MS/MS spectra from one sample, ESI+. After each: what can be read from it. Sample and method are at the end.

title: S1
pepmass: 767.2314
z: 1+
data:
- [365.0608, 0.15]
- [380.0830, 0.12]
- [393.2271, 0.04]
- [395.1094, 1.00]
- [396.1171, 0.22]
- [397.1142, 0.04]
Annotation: Composition C40H40NaO14+; not identified further. Likely class: Flavonoids. Estimated probability 1.00. It comes off at 5.7 min.

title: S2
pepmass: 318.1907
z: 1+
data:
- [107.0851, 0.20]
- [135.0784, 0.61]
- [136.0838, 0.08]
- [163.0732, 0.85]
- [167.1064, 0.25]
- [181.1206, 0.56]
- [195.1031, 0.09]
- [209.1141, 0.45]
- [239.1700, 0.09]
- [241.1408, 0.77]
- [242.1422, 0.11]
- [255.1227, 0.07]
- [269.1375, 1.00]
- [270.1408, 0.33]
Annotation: Likely formula C15H24O6 ([M+NH4]+, ion C15H28NO6+). Estimated probability 0.94. It comes off at 5.7 min.
Fragment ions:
107.0851 = C8H11+
135.0784 = C9H11O+
163.0732 = C10H11O2+
167.1064 = C10H15O2+
181.1206 = C11H17O2+
241.1408 = C13H21O4+
255.1227 = C13H19O5+
269.1375 = C14H21O5+

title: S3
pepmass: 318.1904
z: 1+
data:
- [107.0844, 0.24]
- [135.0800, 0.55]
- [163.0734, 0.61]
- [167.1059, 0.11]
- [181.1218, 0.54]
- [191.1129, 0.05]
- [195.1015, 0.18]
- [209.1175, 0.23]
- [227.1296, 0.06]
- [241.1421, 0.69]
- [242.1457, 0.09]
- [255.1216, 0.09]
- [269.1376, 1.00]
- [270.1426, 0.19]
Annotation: Likely formula C15H24O6 ([M+NH4]+, ion C15H28NO6+). Estimated probability 0.96. It comes off at 5.8 min.
Fragment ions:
107.0844 = C8H11+
135.0800 = C9H11O+
163.0734 = C10H11O2+
167.1059 = C10H15O2+
181.1218 = C11H17O2+
209.1175 = C12H17O3+
241.1421 = C13H21O4+
255.1216 = C13H19O5+
269.1376 = C14H21O5+

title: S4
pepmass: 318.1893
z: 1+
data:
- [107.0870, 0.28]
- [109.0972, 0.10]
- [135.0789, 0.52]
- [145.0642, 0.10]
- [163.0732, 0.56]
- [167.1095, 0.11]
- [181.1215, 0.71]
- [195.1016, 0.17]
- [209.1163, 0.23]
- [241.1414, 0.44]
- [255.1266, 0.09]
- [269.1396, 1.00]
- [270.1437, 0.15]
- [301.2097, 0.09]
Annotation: Likely formula C15H24O6 ([M+NH4]+, ion C15H28NO6+). Estimated probability 0.92. It comes off at 5.8 min.
Fragment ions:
135.0789 = C9H11O+
145.0642 = C10H9O+
163.0732 = C10H11O2+
181.1215 = C11H17O2+
209.1163 = C12H17O3+
241.1414 = C13H21O4+
269.1396 = C14H21O5+

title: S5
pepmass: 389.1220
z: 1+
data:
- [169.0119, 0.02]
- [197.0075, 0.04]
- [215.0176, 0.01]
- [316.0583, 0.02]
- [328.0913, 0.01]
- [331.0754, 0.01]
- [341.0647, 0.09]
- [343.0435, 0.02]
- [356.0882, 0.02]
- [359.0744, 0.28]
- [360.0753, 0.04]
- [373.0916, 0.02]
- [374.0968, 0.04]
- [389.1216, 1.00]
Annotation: Neutral formula C20H20O8 ([M+H]+); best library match 5-Demethylnobiletin, SMILES COc1ccc(-c2cc(=O)c3c(O)c(OC)c(OC)c(OC)c3o2)cc1OC. Class: Phenylpropanoids and polyketides / Flavonoids. It comes off at 6.0 min.
Fragment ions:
169.0119 = C7H5O5+
197.0075 = C8H5O6+
215.0176 = C8H7O7+
341.0647 = C18H13O7+
359.0744 = C18H15O8+
373.0916 = C19H17O8+
389.1216 = C20H21O8+ precursor

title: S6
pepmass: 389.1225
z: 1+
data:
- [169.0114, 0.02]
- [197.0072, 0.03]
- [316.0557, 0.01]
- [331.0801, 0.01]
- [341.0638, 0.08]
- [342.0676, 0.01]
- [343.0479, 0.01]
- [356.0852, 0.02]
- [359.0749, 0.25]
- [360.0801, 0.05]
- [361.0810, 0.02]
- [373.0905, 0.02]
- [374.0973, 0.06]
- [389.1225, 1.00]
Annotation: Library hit: 5-Demethylnobiletin; C20H20O8; [M+H]+; COc1ccc(-c2cc(=O)c3c(O)c(OC)c(OC)c(OC)c3o2)cc1OC. Compound class: Flavonoids. It comes off at 6.0 min.
Fragment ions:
169.0114 = C7H5O5+
197.0072 = C8H5O6+
331.0801 = C17H15O7+
341.0638 = C18H13O7+
359.0749 = C18H15O8+
373.0905 = C19H17O8+
389.1225 = C20H21O8+ precursor

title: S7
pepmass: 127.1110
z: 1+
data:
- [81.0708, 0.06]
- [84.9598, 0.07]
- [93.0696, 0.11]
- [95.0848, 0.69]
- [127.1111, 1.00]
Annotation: Composition C8H15O+; not identified further. Estimated probability 0.93. It comes off at 6.1 min.
Fragment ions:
81.0708 = C6H9+
93.0696 = C7H9+
95.0848 = C7H11+
127.1111 = C8H15O+ precursor

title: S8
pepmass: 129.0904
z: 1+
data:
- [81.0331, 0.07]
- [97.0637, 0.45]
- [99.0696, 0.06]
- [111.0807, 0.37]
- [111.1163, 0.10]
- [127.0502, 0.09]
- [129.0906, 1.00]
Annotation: Ion formula probably C7H13O2+. Estimated probability 0.85. It comes off at 6.2 min.
Fragment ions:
81.0331 = C5H5O+
97.0637 = C6H9O+
111.0807 = C7H11O+
129.0906 = C7H13O2+ precursor

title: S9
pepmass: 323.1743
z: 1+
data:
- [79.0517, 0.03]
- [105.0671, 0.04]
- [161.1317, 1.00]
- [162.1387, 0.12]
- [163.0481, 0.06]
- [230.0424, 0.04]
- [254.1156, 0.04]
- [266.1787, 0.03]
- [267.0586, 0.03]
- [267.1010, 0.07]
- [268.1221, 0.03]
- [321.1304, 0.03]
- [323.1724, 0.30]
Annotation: Likely formula C20H22N2O2 ([M+H]+, ion C20H23N2O2+). Estimated probability 0.92. It comes off at 6.7 min.
Structure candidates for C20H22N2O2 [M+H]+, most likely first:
4-[2-(4-tert-butylphenyl)ethoxy]-1H-quinazolin-2-one, CC(C)(C)c1ccc(CCOc2nc(=O)[nH]c3ccccc23)cc1 (10%)
CC(C)(C)c1ccc(CCOc2ncnc3cc(O)ccc23)cc1 (in silico) (5%)
CC(C)(C)c1ccc(CCn2c(=O)[nH]c3ccccc3c2=O)cc1 (in silico) (3%)
none of these (82%)
Fragment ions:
161.1317 = C12H17+
163.0481 = C8H7N2O2+
323.1724 = C20H23N2O2+ precursor

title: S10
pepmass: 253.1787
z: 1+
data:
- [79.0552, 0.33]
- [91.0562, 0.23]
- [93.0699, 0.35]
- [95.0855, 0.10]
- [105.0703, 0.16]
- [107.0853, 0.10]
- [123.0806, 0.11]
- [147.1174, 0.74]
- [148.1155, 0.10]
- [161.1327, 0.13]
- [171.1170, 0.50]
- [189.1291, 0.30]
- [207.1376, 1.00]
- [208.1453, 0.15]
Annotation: Composition C15H25O3+; not identified further. Estimated probability 1.00. It comes off at 7.1 min.
Fragment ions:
79.0552 = C6H7+
93.0699 = C7H9+
95.0855 = C7H11+
105.0703 = C8H9+
107.0853 = C8H11+
123.0806 = C8H11O+
147.1174 = C11H15+
161.1327 = C12H17+
171.1170 = C13H15+
207.1376 = C13H19O2+

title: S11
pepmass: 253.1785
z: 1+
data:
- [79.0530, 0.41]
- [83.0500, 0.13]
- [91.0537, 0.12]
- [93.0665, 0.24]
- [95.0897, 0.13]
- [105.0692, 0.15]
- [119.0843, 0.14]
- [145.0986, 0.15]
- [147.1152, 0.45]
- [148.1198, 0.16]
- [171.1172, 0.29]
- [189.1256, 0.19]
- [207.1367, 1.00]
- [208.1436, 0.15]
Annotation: Composition C15H25O3+; not identified further. Estimated probability 1.00. It comes off at 7.1 min.
Fragment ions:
79.0530 = C6H7+
83.0500 = C5H7O+
91.0537 = C7H7+
105.0692 = C8H9+
119.0843 = C9H11+
147.1152 = C11H15+
171.1172 = C13H15+
189.1256 = C13H17O+
207.1367 = C13H19O2+

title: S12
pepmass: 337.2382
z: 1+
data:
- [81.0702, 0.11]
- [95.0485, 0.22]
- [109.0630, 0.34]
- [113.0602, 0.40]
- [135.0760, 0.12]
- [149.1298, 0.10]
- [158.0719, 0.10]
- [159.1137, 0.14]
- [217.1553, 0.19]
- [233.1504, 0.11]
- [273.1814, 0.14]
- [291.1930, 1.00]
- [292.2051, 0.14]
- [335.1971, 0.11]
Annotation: Composition C20H33O4+; not identified further. Estimated probability 0.96. It comes off at 7.2 min.
Fragment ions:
81.0702 = C6H9+
95.0485 = C6H7O+
109.0630 = C7H9O+
113.0602 = C6H9O2+
273.1814 = C18H25O2+
291.1930 = C18H27O3+

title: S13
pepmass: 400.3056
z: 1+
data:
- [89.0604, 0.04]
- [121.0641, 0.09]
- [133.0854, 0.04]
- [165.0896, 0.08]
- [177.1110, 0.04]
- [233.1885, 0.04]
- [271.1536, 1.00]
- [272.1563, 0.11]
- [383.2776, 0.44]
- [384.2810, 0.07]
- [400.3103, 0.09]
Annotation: Composition C22H42NO5+; not identified further. Likely class: Benzene and substituted derivatives. Estimated probability 1.00. It comes off at 7.5 min.
Fragment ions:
121.0641 = C8H9O+
165.0896 = C10H13O2+
271.1536 = C14H23O5+
383.2776 = C22H39O5+

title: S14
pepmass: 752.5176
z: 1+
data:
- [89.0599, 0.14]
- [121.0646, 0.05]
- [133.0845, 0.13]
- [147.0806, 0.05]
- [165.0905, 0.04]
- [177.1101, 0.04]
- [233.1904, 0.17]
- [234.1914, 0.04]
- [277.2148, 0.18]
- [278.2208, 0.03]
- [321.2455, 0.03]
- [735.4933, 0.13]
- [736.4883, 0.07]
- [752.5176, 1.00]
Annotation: Composition C38H74NO13+; not identified further. Estimated probability 0.99. It comes off at 7.5 min.
Fragment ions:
89.0599 = C4H9O2+
121.0646 = C8H9O+
133.0845 = C6H13O3+
147.0806 = C10H11O+
165.0905 = C10H13O2+
177.1101 = C8H17O4+
233.1904 = C16H25O+
277.2148 = C18H29O2+
735.4933 = C38H71O13+
736.4883 = C37H70NO13+
752.5176 = C38H74NO13+ precursor

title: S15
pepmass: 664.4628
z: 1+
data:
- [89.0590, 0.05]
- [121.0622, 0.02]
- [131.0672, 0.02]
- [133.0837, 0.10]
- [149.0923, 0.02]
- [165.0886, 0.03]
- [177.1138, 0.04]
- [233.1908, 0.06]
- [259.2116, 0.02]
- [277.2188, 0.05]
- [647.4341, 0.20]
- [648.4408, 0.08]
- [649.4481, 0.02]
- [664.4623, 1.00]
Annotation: Composition C34H66NO11+; not identified further. Likely class: Benzene and substituted derivatives. Estimated probability 0.99. It comes off at 8.1 min.
Fragment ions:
89.0590 = C4H9O2+
233.1908 = C16H25O+
647.4341 = C34H63O11+
664.4623 = C34H66NO11+ precursor

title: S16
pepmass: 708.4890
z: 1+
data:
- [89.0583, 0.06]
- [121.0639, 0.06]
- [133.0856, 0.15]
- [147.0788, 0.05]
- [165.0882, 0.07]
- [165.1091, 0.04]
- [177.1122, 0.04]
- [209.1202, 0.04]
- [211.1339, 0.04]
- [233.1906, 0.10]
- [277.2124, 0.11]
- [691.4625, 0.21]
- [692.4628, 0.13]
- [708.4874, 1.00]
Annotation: Composition C36H70NO12+; not identified further. Estimated probability 0.98. It comes off at 8.1 min.
Fragment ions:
89.0583 = C4H9O2+
121.0639 = C8H9O+
133.0856 = C6H13O3+
147.0788 = C10H11O+
177.1122 = C8H17O4+
211.1339 = C12H19O3+
233.1906 = C16H25O+
691.4625 = C36H67O12+
708.4874 = C36H70NO12+ precursor

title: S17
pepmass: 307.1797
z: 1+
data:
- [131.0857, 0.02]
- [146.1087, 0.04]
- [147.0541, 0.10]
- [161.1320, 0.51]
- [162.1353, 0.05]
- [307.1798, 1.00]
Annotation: Neutral formula C20H22N2O ([M+H]+); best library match Fenazaquin, SMILES CC(C)(C)c1ccc(CCOc2ncnc3ccccc23)cc1. Belongs to Organoheterocyclic compounds > Diazanaphthalenes. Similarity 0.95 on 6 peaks. It comes off at 8.2 min.
Fragment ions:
131.0857 = C10H11+
147.0541 = C8H7N2O+
161.1320 = C12H17+
307.1798 = C20H23N2O+ precursor

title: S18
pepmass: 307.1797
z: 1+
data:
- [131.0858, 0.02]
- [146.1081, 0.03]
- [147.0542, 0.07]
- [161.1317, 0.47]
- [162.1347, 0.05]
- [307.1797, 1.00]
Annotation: Composition C20H23N2O+; not identified further. Likely class: Diazanaphthalenes. Estimated probability 1.00. It comes off at 8.3 min.
Fragment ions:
131.0858 = C10H11+
147.0542 = C8H7N2O+
161.1317 = C12H17+
307.1797 = C20H23N2O+ precursor

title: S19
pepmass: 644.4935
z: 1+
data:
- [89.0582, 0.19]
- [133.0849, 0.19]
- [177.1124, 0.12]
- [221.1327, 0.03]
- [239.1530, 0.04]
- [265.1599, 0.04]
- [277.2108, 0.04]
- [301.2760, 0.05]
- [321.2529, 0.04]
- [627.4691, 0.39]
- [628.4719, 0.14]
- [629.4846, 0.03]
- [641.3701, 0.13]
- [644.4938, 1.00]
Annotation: Likely formula C32H66O11 ([M+NH4]+, ion C32H70NO11+). Likely class: Organooxygen compounds. Estimated probability 0.92. It comes off at 8.4 min.
Structure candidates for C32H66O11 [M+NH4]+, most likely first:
CCCCCCCCCCCCOCCOCCOCCOCCOCCOCCOCCOCCOCCOCCO (51%)
none of these (49%)
Fragment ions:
89.0582 = C4H9O2+
133.0849 = C6H13O3+
177.1124 = C8H17O4+
221.1327 = C17H17+
265.1599 = C19H21O+
627.4691 = C32H67O11+
644.4938 = C32H70NO11+ precursor

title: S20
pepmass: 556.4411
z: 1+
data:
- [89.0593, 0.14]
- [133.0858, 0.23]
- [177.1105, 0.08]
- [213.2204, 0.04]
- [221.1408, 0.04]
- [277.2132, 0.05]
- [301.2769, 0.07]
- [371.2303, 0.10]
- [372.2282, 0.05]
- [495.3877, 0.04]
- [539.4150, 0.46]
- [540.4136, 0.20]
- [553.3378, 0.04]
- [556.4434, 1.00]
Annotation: Composition C28H62NO9+; not identified further. Estimated probability 1.00. It comes off at 8.4 min.
Fragment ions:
89.0593 = C4H9O2+
133.0858 = C6H13O3+
177.1105 = C8H17O4+
213.2204 = C14H29O+
277.2132 = C18H29O2+
495.3877 = C26H55O8+
539.4150 = C28H59O9+
540.4136 = C27H58NO9+
556.4434 = C28H62NO9+ precursor

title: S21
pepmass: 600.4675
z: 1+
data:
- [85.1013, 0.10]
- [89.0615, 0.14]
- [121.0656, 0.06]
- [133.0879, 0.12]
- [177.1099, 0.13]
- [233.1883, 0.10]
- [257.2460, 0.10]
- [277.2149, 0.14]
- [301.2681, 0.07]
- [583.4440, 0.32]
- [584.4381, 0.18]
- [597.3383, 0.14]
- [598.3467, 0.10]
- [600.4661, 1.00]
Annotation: Composition C30H66NO10+; not identified further. Estimated probability 0.98. It comes off at 8.4 min.
Fragment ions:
85.1013 = C6H13+
121.0656 = C8H9O+
177.1099 = C8H17O4+
233.1883 = C16H25O+
257.2460 = C16H33O2+
277.2149 = C18H29O2+
583.4440 = C30H63O10+
584.4381 = C29H62NO10+
600.4661 = C30H66NO10+ precursor

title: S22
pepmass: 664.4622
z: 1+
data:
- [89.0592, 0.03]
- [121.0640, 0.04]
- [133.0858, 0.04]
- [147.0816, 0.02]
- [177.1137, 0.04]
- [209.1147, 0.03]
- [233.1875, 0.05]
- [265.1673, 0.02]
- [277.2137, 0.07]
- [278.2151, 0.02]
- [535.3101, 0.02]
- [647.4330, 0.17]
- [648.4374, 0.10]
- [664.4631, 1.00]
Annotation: Composition C34H66NO11+; not identified further. Likely class: Benzene and substituted derivatives. Estimated probability 0.99. It comes off at 8.6 min.
Fragment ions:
89.0592 = C4H9O2+
121.0640 = C8H9O+
133.0858 = C6H13O3+
209.1147 = C12H17O3+
233.1875 = C16H25O+
277.2137 = C18H29O2+
535.3101 = C26H47O11+
647.4330 = C34H63O11+
664.4631 = C34H66NO11+ precursor

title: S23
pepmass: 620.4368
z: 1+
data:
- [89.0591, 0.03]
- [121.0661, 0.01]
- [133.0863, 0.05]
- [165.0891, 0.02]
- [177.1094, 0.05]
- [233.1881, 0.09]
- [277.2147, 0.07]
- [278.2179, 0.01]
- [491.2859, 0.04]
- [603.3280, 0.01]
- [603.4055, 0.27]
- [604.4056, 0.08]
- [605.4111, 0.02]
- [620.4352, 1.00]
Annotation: Composition C32H62NO10+; not identified further. Likely class: Benzene and substituted derivatives. Estimated probability 0.99. It comes off at 8.7 min.
Fragment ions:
89.0591 = C4H9O2+
133.0863 = C6H13O3+
165.0891 = C10H13O2+
233.1881 = C16H25O+
277.2147 = C18H29O2+
491.2859 = C24H43O10+
603.4055 = C32H59O10+
604.4056 = C31H58NO10+
620.4352 = C32H62NO10+ precursor

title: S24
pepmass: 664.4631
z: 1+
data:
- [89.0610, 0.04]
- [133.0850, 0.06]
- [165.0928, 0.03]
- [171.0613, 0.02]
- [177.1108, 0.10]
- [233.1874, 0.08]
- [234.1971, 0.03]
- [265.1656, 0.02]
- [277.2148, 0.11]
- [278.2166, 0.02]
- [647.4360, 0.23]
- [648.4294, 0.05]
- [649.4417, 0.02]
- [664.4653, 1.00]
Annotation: Composition C34H66NO11+; not identified further. Likely class: Benzene and substituted derivatives. Estimated probability 0.99. It comes off at 9.2 min.
Fragment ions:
133.0850 = C6H13O3+
177.1108 = C8H17O4+
233.1874 = C16H25O+
277.2148 = C18H29O2+
647.4360 = C34H63O11+
648.4294 = C33H62NO11+
664.4653 = C34H66NO11+ precursor

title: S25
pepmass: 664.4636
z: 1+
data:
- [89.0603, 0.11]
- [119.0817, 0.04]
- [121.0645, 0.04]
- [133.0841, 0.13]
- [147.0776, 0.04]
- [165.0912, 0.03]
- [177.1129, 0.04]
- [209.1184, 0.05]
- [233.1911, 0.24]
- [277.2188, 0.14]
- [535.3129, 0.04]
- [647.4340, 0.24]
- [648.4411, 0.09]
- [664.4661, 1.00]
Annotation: Composition C34H66NO11+; not identified further. Likely class: Benzene and substituted derivatives. Estimated probability 0.99. It comes off at 9.2 min.
Fragment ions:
89.0603 = C4H9O2+
121.0645 = C8H9O+
133.0841 = C6H13O3+
165.0912 = C10H13O2+
177.1129 = C8H17O4+
233.1911 = C16H25O+
535.3129 = C26H47O11+
647.4340 = C34H63O11+
664.4661 = C34H66NO11+ precursor

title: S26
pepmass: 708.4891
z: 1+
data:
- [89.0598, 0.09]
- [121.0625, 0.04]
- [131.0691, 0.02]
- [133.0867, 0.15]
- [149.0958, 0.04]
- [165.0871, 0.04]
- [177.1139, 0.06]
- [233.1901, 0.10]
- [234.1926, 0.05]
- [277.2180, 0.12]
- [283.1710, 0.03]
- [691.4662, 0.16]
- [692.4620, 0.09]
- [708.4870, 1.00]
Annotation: Composition C36H70NO12+; not identified further. Estimated probability 0.98. It comes off at 9.7 min.
Fragment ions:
89.0598 = C4H9O2+
131.0691 = C6H11O3+
133.0867 = C6H13O3+
149.0958 = C10H13O+
233.1901 = C16H25O+
691.4662 = C36H67O12+
692.4620 = C35H66NO12+
708.4870 = C36H70NO12+ precursor

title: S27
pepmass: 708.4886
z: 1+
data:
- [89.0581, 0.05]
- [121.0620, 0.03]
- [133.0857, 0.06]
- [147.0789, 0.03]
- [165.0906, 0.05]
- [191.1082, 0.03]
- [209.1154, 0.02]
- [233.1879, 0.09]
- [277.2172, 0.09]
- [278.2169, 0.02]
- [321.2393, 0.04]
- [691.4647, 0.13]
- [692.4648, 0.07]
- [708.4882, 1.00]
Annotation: Likely formula C36H66O12 ([M+NH4]+, ion C36H70NO12+). Estimated probability 0.92. It comes off at 9.8 min.
Structure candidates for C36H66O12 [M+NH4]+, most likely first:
Octoxynol-11, CC(C)(C)CC(C)(C)c1ccc(OCCOCCOCCOCCOCCOCCOCCOCCOCCOCCOCCO)cc1 (51%)
CCCCCCCCc1ccc(OCCOCCOCCOCCOCCOCCOCCOCCOCCOCCOCCO)cc1 (11%)
none of these (38%)
Fragment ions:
89.0581 = C4H9O2+
133.0857 = C6H13O3+
147.0789 = C10H11O+
165.0906 = C10H13O2+
209.1154 = C12H17O3+
233.1879 = C16H25O+
277.2172 = C18H29O2+
321.2393 = C20H33O3+
691.4647 = C36H67O12+
708.4882 = C36H70NO12+ precursor

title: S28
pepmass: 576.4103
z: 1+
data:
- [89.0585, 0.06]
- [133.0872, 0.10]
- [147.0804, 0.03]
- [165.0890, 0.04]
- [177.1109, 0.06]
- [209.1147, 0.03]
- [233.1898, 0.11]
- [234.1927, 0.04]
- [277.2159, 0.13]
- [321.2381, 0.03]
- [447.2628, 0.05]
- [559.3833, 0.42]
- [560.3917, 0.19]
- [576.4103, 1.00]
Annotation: Composition C30H58NO9+; not identified further. Likely class: Benzene and substituted derivatives. Estimated probability 1.00. It comes off at 9.8 min.
Fragment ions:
89.0585 = C4H9O2+
147.0804 = C10H11O+
165.0890 = C10H13O2+
177.1109 = C8H17O4+
209.1147 = C12H17O3+
233.1898 = C16H25O+
277.2159 = C18H29O2+
559.3833 = C30H55O9+
576.4103 = C30H58NO9+ precursor

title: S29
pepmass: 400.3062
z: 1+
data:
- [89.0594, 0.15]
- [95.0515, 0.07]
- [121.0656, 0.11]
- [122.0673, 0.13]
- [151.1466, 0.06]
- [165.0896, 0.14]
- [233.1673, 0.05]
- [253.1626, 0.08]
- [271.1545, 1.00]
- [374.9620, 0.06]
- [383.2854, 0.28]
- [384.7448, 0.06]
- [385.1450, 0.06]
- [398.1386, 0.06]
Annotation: Composition C22H42NO5+; not identified further. Estimated probability 0.94. It comes off at 10.0 min.
Fragment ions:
121.0656 = C8H9O+
151.1466 = C11H19+
165.0896 = C10H13O2+
271.1545 = C14H23O5+

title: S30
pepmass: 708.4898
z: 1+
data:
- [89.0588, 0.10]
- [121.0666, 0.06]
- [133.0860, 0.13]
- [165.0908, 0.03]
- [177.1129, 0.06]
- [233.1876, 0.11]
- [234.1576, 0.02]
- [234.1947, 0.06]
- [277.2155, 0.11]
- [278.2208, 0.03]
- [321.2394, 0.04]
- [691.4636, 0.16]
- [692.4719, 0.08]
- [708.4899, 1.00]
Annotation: Likely formula C36H66O12 ([M+NH4]+, ion C36H70NO12+). Estimated probability 0.94. It comes off at 10.3 min.
Structure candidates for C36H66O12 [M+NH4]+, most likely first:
Octoxynol-11, CC(C)(C)CC(C)(C)c1ccc(OCCOCCOCCOCCOCCOCCOCCOCCOCCOCCOCCO)cc1 (51%)
CCCCCCCCc1ccc(OCCOCCOCCOCCOCCOCCOCCOCCOCCOCCOCCO)cc1 (11%)
none of these (38%)
Fragment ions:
89.0588 = C4H9O2+
133.0860 = C6H13O3+
165.0908 = C10H13O2+
177.1129 = C8H17O4+
233.1876 = C16H25O+
277.2155 = C18H29O2+
321.2394 = C20H33O3+
691.4636 = C36H67O12+
708.4899 = C36H70NO12+ precursor

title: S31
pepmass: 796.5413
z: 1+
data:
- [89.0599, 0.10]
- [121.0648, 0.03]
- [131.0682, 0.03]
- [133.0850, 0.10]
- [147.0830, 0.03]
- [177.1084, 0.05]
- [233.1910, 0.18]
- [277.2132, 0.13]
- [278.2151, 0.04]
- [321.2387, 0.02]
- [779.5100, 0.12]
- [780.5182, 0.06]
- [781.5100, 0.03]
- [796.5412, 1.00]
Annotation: Likely formula C40H74O14 ([M+NH4]+, ion C40H78NO14+). Estimated probability 0.91. It comes off at 11.1 min.
Structure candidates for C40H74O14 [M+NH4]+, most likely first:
Triton X-100.13, CC(C)(C)CC(C)(C)c1ccc(OCCOCCOCCOCCOCCOCCOCCOCCOCCOCCOCCOCCOCCO)cc1 (50%)
CCCCCCCCc1ccc(OCCOCCOCCOCCOCCOCCOCCOCCOCCOCCOCCOCCOCCO)cc1 (11%)
none of these (39%)
Fragment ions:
89.0599 = C4H9O2+
121.0648 = C8H9O+
133.0850 = C6H13O3+
233.1910 = C16H25O+
277.2132 = C18H29O2+
321.2387 = C20H33O3+
779.5100 = C40H75O14+
796.5412 = C40H78NO14+ precursor

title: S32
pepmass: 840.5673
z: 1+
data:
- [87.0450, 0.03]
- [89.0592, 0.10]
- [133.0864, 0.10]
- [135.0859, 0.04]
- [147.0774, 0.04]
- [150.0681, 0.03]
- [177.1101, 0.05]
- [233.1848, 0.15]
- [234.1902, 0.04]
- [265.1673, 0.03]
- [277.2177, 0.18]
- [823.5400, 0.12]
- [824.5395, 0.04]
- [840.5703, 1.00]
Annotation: Composition C42H82NO15+; not identified further. Estimated probability 0.94. It comes off at 11.1 min.
Fragment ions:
87.0450 = C4H7O2+
89.0592 = C4H9O2+
133.0864 = C6H13O3+
177.1101 = C8H17O4+
277.2177 = C18H29O2+
823.5400 = C42H79O15+
824.5395 = C41H78NO15+
840.5703 = C42H82NO15+ precursor

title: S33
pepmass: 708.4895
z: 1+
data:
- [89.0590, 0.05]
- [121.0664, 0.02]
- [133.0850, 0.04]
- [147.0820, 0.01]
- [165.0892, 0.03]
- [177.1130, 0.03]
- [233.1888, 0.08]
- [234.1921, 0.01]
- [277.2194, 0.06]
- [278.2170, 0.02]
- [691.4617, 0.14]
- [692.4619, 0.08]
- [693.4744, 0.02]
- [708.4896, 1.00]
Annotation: Composition C36H70NO12+; not identified further. Estimated probability 0.98. It comes off at 11.4 min.
Fragment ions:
89.0590 = C4H9O2+
133.0850 = C6H13O3+
165.0892 = C10H13O2+
177.1130 = C8H17O4+
233.1888 = C16H25O+
691.4617 = C36H67O12+
692.4619 = C35H66NO12+
708.4896 = C36H70NO12+ precursor

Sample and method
Source: Citrus sinensis
Mass spectrometer: maXis 4G
Study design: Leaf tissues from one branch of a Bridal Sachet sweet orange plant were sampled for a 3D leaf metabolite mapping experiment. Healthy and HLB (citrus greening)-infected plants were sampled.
Extract: ethanol (100%)
Material: leaf
Study: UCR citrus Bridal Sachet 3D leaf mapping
